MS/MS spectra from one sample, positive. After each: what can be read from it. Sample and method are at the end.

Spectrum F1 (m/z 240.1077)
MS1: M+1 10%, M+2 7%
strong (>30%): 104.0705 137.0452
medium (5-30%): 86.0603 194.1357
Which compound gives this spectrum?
Ion C9H14N5O3+, likely [M+H]+ of C9H13N5O3; structure open. Class: Imidazopyrimidines. RT = 4.3 min CE 35.
Annotated peaks: 86.0603 = C4H8NO+; 104.0705 = C4H10NO2+; 137.0452 = C5H5N4O+

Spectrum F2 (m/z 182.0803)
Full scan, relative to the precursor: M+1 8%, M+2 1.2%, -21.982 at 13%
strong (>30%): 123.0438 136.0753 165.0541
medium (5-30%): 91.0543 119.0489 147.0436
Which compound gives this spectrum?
Putatively Tyrosine (C9H11NO3, [M+H]+): O=C(O)C(N)Cc1ccc(O)cc1. RT = 5.8 min CE 35.
Annotated peaks: 91.0543 = C7H7+; 119.0489 = C8H7O+; 123.0438 = C7H7O2+; 136.0753 = C8H10NO+; 147.0436 = C9H7O2+; 165.0541 = C9H9O3+

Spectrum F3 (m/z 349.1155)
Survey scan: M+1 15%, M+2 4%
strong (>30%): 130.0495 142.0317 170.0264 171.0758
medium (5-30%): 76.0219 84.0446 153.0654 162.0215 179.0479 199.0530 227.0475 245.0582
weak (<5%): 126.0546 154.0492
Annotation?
Ion C12H21N4O6S+, likely [M+H]+ of C12H20N4O6S; structure open. RT = 6.6 min CE 35.
Annotated peaks: 76.0219 = C2H6NS+; 84.0446 = C4H6NO+; 126.0546 = C6H8NO2+; 130.0495 = C5H8NO3+; 142.0317 = C6H8NOS+; 153.0654 = C7H9N2O2+; 154.0492 = C7H8NO3+; 162.0215 = C5H8NO3S+; 170.0264 = C7H8NO2S+; 171.0758 = C7H11N2O3+; 179.0479 = C5H11N2O3S+; 199.0530 = C8H11N2O2S+; 227.0475 = C9H11N2O3S+; 245.0582 = C9H13N2O4S+

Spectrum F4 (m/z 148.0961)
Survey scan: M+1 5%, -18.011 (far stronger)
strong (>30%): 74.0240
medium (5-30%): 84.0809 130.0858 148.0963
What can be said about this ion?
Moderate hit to Hydroxyisoleucine, NC(C(=O)O)C(C)C(C)O; C6H13NO3 as [M+H]+. The formula is firmer than the structure. RT = 5.6 min CE 35.
Annotated peaks: 74.0240 = C2H4NO2+; 84.0809 = C5H10N+; 130.0858 = C6H12NO2+; 148.0963 = C6H14NO3+ precursor

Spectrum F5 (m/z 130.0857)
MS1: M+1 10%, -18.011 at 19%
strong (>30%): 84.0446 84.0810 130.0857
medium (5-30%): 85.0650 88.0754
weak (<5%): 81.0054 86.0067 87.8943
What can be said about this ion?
Ion C6H12NO2+, likely [M+H]+ of C6H11NO2; structure open. RT = 6.5 min CE 35.
Annotated peaks: 84.0446 = C4H6NO+; 84.0810 = C5H10N+; 85.0650 = C5H9O+; 88.0754 = C4H10NO+; 130.0857 = C6H12NO2+ precursor
Possible structures for C6H11NO2 [M+H]+ (probability): 13% Pipecolic acid, O=C(O)C1CCCCN1; 6% cycloleucine, NC1(C(=O)O)CCCC1; 3% N-Methyl-L-proline, CN1CCCC1C(=O)O; 78% none of these

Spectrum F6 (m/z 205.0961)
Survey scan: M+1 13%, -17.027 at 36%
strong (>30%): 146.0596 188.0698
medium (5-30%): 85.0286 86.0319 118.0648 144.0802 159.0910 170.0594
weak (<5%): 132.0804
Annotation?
[M+H]+, C11H12N2O2, NC(Cc1c[nH]c2ccccc12)C(=O)O, Tryptophan [level 2] Ambiguous: O=C(O)CNCc1c[nH]c2ccccc12 fits too. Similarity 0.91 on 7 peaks. RT = 4.9 min CE 35.
Annotated peaks: 118.0648 = C8H8N+; 132.0804 = C9H10N+; 144.0802 = C10H10N+; 146.0596 = C9H8NO+; 159.0910 = C10H11N2+; 170.0594 = C11H8NO+; 188.0698 = C11H10NO2+

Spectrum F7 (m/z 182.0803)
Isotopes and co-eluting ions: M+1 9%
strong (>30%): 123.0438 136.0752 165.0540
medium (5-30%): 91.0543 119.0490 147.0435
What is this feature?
C9H11NO3, seen as [M+H]+. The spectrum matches Tyrosine, NC(Cc1ccc(O)cc1)C(=O)O (MSI level 2). RT = 6.2 min CE 35.
Annotated peaks: 91.0543 = C7H7+; 119.0490 = C8H7O+; 123.0438 = C7H7O2+; 136.0752 = C8H10NO+; 147.0435 = C9H7O2+; 165.0540 = C9H9O3+

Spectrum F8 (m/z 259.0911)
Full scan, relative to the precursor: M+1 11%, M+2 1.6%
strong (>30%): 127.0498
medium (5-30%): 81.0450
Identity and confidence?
Ion C10H15N2O6+, likely [M+H]+ of C10H14N2O6; structure open. RT = 6.4 min CE 35.
Annotated peaks: 81.0450 = C4H5N2+; 127.0498 = C5H7N2O2+
Possible structures for C10H14N2O6 [M+H]+ (probability): 45% Imidazoleacetic acid riboside, O=C(O)Cc1cn(C2OC(CO)C(O)C2O)cn1; 55% none of these

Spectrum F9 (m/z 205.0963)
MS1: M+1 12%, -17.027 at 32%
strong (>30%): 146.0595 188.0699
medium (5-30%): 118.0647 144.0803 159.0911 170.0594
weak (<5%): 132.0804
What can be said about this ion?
Level 2: Tryptophan | C11H12N2O2 | [M+H]+ | NC(Cc1c[nH]c2ccccc12)C(=O)O Alternative with the same formula: O=C(O)CNCc1c[nH]c2ccccc12. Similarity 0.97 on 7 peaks. RT = 5.3 min CE 35.
Annotated peaks: 118.0647 = C8H8N+; 132.0804 = C9H10N+; 144.0803 = C10H10N+; 146.0595 = C9H8NO+; 159.0911 = C10H11N2+; 170.0594 = C11H8NO+; 188.0699 = C11H10NO2+

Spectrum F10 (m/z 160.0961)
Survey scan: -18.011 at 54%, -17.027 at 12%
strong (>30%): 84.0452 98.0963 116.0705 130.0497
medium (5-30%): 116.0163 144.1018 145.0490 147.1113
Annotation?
Ion C7H14NO3+, likely [M+H]+ of C7H13NO3; structure open. RT = 5.4 min CE 35.
Annotated peaks: 84.0452 = C4H6NO+; 98.0963 = C6H12N+; 116.0705 = C5H10NO2+; 130.0497 = C5H8NO3+
Possible structures for C7H13NO3 [M+H]+ (probability): 7% 3-hydroxy-2-(prop-2-enylamino)butanoic acid, C=CCNC(C(=O)O)C(C)O; 4% 1-(1-hydroxyethyl)pyrrolidine-2-carboxylic acid, CC(O)N1CCCC1C(=O)O; 89% none of these

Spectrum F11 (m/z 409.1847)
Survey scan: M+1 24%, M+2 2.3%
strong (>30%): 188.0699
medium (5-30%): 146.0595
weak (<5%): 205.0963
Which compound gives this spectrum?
Ion formula C22H25N4O4+; adduct and structure open. RT = 5.1 min CE 35.
Annotated peaks: 146.0595 = C9H8NO+; 188.0699 = C11H10NO2+; 205.0963 = C11H13N2O2+
Possible structures for C11H12N2O2 [2M+H]+ (probability): 30% Tryptophan, NC(Cc1c[nH]c2ccccc12)C(=O)O; 70% none of these

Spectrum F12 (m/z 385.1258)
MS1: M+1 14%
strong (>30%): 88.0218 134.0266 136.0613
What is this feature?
[M+H]+ of C14H20N6O5S: S-adenosylhomocysteine, Nc1ncnc2c1ncn2C1OC(CSCCC(N)C(=O)O)C(O)C1O. Class: 5'-deoxyribonucleosides. RT = 6.1 min CE 40.
Annotated peaks: 88.0218 = C3H6NS+; 134.0266 = C4H8NO2S+ from *SCCC(N)C(=O)O; 136.0613 = C5H6N5+ protonated adenine
Possible structures for C14H20N6O5S [M+H]+ (probability): 91% S-adenosylhomocysteine, Nc1ncnc2c1ncn2C1OC(CSCCC(N)C(=O)O)C(O)C1O; 9% none of these

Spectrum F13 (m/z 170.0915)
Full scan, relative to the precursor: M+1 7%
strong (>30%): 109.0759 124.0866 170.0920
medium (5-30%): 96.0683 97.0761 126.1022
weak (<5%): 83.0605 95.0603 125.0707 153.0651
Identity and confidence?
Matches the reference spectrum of 3-methylhistidine. Formula C7H11N3O2, ion [M+H]+, structure Cn1cncc1CC(N)C(=O)O. Could also be 1-Methyl-L-histidine (Cn1cnc(CC(N)C(=O)O)c1). RT = 5.9 min CE 35.
Annotated peaks: 83.0605 = C4H7N2+; 95.0603 = C5H7N2+; 97.0761 = C5H9N2+; 109.0759 = C6H9N2+; 124.0866 = C6H10N3+; 125.0707 = C6H9N2O+; 126.1022 = C6H12N3+; 153.0651 = C7H9N2O2+; 170.0920 = C7H12N3O2+ precursor

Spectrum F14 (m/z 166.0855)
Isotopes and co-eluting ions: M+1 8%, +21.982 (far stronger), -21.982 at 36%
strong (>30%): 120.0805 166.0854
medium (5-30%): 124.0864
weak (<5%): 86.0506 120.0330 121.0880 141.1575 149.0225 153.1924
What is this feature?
Ion C9H12NO2+, likely [M+H]+ of C9H11NO2; structure open. RT = 5.3 min CE 35.
Annotated peaks: 120.0805 = C8H10N+; 121.0880 = C8H11N+•; 166.0854 = C9H12NO2+ precursor
Possible structures for C9H11NO2 [M+H]+ (probability): 29% Phenylalanine, NC(Cc1ccccc1)C(=O)O; 71% none of these

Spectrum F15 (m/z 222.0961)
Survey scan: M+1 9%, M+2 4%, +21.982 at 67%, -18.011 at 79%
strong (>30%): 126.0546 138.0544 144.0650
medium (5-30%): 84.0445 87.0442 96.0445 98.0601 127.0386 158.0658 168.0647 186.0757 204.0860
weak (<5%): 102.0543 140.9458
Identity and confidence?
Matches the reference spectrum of N-acetylglucosamine. Formula C8H15NO6, ion [M+H]+, structure CC(O)=NC1C(O)OC(CO)C(O)C1O. Ambiguous: N-Acetyl-D-Mannosamine (CC(=O)NC(C=O)C(O)C(O)C(O)CO) fits too. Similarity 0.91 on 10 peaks. RT = 5.5 min CE 35.
Annotated peaks: 84.0445 = C4H6NO+; 96.0445 = C5H6NO+; 98.0601 = C5H8NO+; 126.0546 = C6H8NO2+; 127.0386 = C6H7O3+; 138.0544 = C7H8NO2+; 144.0650 = C6H10NO3+; 168.0647 = C8H10NO3+; 186.0757 = C8H12NO4+; 204.0860 = C8H14NO5+

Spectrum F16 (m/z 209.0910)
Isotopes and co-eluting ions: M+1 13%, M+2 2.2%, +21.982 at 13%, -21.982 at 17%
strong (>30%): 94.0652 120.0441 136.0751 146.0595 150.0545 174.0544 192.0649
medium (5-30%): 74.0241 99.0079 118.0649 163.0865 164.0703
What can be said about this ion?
C10H12N2O3, seen as [M+H]+. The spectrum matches Kynurenine, Nc1ccccc1C(=O)CC(N)C(=O)O (MSI level 2). RT = 4.8 min CE 35.
Annotated peaks: 74.0241 = C2H4NO2+; 94.0652 = C6H8N+ from *c1ccccc1N; 99.0079 = C4H3O3+; 118.0649 = C8H8N+; 120.0441 = C7H6NO+ from *C(=O)c1ccccc1N; 136.0751 = C8H10NO+ from *CC(=O)c1ccccc1N; 146.0595 = C9H8NO+; 150.0545 = C8H8NO2+; 163.0865 = C9H11N2O+; 164.0703 = C9H10NO2+; 174.0544 = C10H8NO2+; 192.0649 = C10H10NO3+

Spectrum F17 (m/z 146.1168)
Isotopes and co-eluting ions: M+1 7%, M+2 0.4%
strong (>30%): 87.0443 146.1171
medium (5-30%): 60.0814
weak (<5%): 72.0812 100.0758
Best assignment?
Ion formula C7H16NO2+; adduct and structure open. RT = 6.6 min CE 35.
Annotated peaks: 60.0814 = C3H10N+; 72.0812 = C4H10N+; 87.0443 = C4H7O2+; 100.0758 = C5H10NO+; 146.1171 = C7H16NO2+ precursor

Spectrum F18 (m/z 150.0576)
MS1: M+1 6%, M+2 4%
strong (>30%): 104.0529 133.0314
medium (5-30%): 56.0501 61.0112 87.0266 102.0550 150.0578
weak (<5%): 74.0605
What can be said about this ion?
Putatively Methionine (C5H11NO2S, [M+H]+): CSCCC(N)C(=O)O Stereochemistry is not determined. RT = 5.0 min CE 35.
Annotated peaks: 56.0501 = C3H6N+; 61.0112 = C2H5S+; 74.0605 = C3H8NO+; 87.0266 = C4H7S+; 102.0550 = C4H8NO2+; 104.0529 = C4H10NS+; 133.0314 = C5H9O2S+; 150.0578 = C5H12NO2S+ precursor

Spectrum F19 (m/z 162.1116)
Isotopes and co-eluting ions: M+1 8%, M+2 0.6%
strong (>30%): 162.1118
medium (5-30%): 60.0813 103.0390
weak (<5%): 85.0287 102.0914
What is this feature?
Ion formula C7H16NO3+; adduct and structure open. RT = 6.3 min CE 35.
Annotated peaks: 60.0813 = C3H10N+; 85.0287 = C4H5O2+; 102.0914 = C5H12NO+; 103.0390 = C4H7O3+; 162.1118 = C7H16NO3+ precursor

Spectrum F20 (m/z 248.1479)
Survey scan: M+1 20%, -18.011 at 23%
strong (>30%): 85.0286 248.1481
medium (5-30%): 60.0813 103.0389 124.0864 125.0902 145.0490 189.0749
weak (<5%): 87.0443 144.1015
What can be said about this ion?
CAR 4:0;O, C11H21NO5, [M+H]+ (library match). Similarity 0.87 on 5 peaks. RT = 5.2 min CE 35.
Annotated peaks: 60.0813 = C3H10N+; 85.0286 = C4H5O2+; 103.0389 = C4H7O3+; 144.1015 = C7H14NO2+; 189.0749 = C8H13O5+; 248.1481 = C11H22NO5+ precursor

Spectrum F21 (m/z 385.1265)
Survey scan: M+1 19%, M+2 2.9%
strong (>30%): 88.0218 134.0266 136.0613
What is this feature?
[M+H]+ of C14H20N6O5S: S-adenosylhomocysteine, Nc1ncnc2c1ncn2C1OC(CSCCC(N)C(=O)O)C(O)C1O. RT = 6.5 min CE 40.
Annotated peaks: 88.0218 = C3H6NS+; 134.0266 = C4H8NO2S+ from *SCCC(N)C(=O)O; 136.0613 = C5H6N5+ protonated adenine
Possible structures for C14H20N6O5S [M+H]+ (probability): 91% S-adenosylhomocysteine, Nc1ncnc2c1ncn2C1OC(CSCCC(N)C(=O)O)C(O)C1O; 9% none of these

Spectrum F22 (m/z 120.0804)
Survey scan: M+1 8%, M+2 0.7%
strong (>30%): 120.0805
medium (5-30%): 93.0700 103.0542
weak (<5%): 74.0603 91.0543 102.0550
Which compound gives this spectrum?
Ion formula C8H10N+; adduct and structure open. Possibly formed in the source. RT = 4.2 min CE 35.
Annotated peaks: 91.0543 = C7H7+; 93.0700 = C7H9+; 103.0542 = C8H7+; 120.0805 = C8H10N+ precursor

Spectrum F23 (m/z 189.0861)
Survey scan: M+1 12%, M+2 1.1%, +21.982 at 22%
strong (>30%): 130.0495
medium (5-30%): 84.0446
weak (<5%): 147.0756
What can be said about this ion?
Neutral formula C7H12N2O4 ([M+H]+); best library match Aceglutamide, SMILES O=C(O)C(CCC(N)=O)NC(C)=O. RT = 4.8 min CE 35.
Annotated peaks: 84.0446 = C4H6NO+; 130.0495 = C5H8NO3+; 147.0756 = C5H11N2O3+

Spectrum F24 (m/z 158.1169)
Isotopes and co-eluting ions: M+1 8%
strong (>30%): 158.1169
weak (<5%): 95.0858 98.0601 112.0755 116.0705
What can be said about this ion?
Ion C8H16NO2+, likely [M+H]+ of C8H15NO2; structure open. RT = 4.3 min CE 35.
Annotated peaks: 95.0858 = C7H11+; 98.0601 = C5H8NO+; 112.0755 = C6H10NO+; 116.0705 = C5H10NO2+; 158.1169 = C8H16NO2+ precursor

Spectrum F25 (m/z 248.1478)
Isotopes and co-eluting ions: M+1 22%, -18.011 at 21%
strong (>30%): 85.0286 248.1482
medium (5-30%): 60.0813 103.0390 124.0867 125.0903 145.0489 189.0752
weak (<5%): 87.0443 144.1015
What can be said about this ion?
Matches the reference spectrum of CAR 4:0;O: C11H21NO5, ion [M+H]+. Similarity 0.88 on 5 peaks. RT = 4.8 min CE 35.
Annotated peaks: 60.0813 = C3H10N+; 85.0286 = C4H5O2+; 103.0390 = C4H7O3+; 144.1015 = C7H14NO2+; 189.0752 = C8H13O5+; 248.1482 = C11H22NO5+ precursor

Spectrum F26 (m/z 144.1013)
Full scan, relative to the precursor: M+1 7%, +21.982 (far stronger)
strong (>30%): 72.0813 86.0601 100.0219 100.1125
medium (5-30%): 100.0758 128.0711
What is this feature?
Ion formula C7H14NO2+; adduct and structure open. RT = 4.2 min CE 35.
Annotated peaks: 72.0813 = C4H10N+; 86.0601 = C4H8NO+; 100.0758 = C5H10NO+; 100.1125 = C6H14N+; 128.0711 = C6H10NO2+

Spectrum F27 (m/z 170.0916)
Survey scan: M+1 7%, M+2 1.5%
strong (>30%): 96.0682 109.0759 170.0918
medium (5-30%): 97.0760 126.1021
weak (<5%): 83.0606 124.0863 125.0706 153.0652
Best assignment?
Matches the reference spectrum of 3-methylhistidine. Formula C7H11N3O2, ion [M+H]+, structure Cn1cncc1CC(N)C(=O)O. Ambiguous: 1-Methyl-L-histidine (Cn1cnc(CC(N)C(=O)O)c1) fits too. RT = 5.6 min CE 35.
Annotated peaks: 83.0606 = C4H7N2+; 97.0760 = C5H9N2+; 109.0759 = C6H9N2+; 124.0863 = C6H10N3+; 125.0706 = C6H9N2O+; 126.1021 = C6H12N3+; 153.0652 = C7H9N2O2+; 170.0918 = C7H12N3O2+ precursor

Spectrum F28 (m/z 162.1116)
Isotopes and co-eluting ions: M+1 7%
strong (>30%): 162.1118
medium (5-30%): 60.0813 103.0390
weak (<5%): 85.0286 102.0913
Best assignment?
Ion formula C7H16NO3+; adduct and structure open. RT = 6.0 min CE 35.
Annotated peaks: 60.0813 = C3H10N+; 85.0286 = C4H5O2+; 102.0913 = C5H12NO+; 103.0390 = C4H7O3+; 162.1118 = C7H16NO3+ precursor

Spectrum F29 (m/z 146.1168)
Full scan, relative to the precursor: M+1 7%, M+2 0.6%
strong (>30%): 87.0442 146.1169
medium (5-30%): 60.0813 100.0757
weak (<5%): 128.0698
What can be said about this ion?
Ion formula C7H16NO2+; adduct and structure open. RT = 6.2 min CE 35.
Annotated peaks: 60.0813 = C3H10N+; 87.0442 = C4H7O2+; 100.0757 = C5H10NO+; 146.1169 = C7H16NO2+ precursor

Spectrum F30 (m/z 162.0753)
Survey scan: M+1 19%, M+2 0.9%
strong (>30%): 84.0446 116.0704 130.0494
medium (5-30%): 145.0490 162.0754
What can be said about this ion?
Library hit: Glutamic acid gamma methyl ester; C6H11NO4; [M+H]+; COC(=O)CCC(N)C(=O)O. RT = 4.5 min CE 35.
Annotated peaks: 84.0446 = C4H6NO+; 116.0704 = C5H10NO2+; 130.0494 = C5H8NO3+; 145.0490 = C6H9O4+; 162.0754 = C6H12NO4+ precursor

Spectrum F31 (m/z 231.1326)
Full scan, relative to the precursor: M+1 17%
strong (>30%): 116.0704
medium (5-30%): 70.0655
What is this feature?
Ion formula C10H19N2O4+; adduct and structure open. Class: Carboxylic acids and derivatives. RT = 5.9 min CE 35.
Annotated peaks: 70.0655 = C4H8N+; 116.0704 = C5H10NO2+

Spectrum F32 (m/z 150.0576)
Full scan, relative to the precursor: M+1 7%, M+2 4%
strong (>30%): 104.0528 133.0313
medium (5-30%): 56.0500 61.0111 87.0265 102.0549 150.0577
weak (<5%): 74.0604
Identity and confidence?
C5H11NO2S, seen as [M+H]+. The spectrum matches Methionine, CSCCC(N)C(=O)O (MSI level 2). RT = 4.7 min CE 35.
Annotated peaks: 56.0500 = C3H6N+; 61.0111 = C2H5S+; 74.0604 = C3H8NO+; 87.0265 = C4H7S+; 102.0549 = C4H8NO2+; 104.0528 = C4H10NS+; 133.0313 = C5H9O2S+; 150.0577 = C5H12NO2S+ precursor

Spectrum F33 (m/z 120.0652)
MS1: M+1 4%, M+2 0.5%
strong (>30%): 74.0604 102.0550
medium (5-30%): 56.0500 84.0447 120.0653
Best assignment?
Ion C4H10NO3+, likely [M+H]+ of C4H9NO3; structure open. RT = 6.6 min CE 35.
Annotated peaks: 56.0500 = C3H6N+; 74.0604 = C3H8NO+; 84.0447 = C4H6NO+; 102.0550 = C4H8NO2+; 120.0653 = C4H10NO3+ precursor
Possible structures for C4H9NO3 [M+H]+ (probability): 16% threonine, CC(O)C(N)C(=O)O; 84% none of these

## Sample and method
Sample origin: Mus musculus
Acquired on: Thermo Q Exactive Orbitrap
Time: embryonic day 18
Material: fetal brain
Treatment: 13C-glucose infusion of dam for 3 hours
Health: normal pregnancy (euglycemic)
Genotype: wild type dam
Sample: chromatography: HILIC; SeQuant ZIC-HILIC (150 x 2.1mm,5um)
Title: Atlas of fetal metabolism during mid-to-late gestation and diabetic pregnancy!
